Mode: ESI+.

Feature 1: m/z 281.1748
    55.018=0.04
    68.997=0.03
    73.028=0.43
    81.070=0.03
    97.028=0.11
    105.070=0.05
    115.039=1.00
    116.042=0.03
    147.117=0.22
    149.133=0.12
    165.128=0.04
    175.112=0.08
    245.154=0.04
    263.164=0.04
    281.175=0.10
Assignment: Peaks explained: 149.133 C11H17+, 115.039 C5H7O3+, 97.028 C5H5O2+, 73.028 C3H5O2+. Ion C16H25O4+, likely [M+H]+ of C16H24O4; structure open. Estimated probability 0.92. Observed at 3.9 min.

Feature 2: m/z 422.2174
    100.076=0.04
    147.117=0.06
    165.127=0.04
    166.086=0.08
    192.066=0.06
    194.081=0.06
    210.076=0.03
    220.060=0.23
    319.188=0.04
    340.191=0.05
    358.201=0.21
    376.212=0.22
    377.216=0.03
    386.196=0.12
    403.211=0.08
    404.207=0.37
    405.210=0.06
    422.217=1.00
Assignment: Ion C22H32NO7+, likely [M+H]+ of C22H31NO7; structure open. Estimated probability 0.94. Observed at 3.9 min.

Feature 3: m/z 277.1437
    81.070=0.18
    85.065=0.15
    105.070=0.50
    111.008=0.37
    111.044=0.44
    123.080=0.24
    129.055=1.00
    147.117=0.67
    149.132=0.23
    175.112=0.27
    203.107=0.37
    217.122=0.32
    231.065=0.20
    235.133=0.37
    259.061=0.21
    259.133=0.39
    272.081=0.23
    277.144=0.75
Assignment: Ion formula probably C16H21O4+. Estimated probability 0.85. Observed at 4.0 min.

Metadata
Source: Alternaria
Instrument: Q Exactive
Study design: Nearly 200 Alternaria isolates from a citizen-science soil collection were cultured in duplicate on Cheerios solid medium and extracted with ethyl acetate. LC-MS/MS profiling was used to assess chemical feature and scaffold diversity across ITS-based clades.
Material: fungal culture extract
Time: 3 weeks
Method: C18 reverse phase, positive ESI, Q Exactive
Extract: ethyl acetate
Study: Chemical and Genetic Fungal Diversity
MassIVE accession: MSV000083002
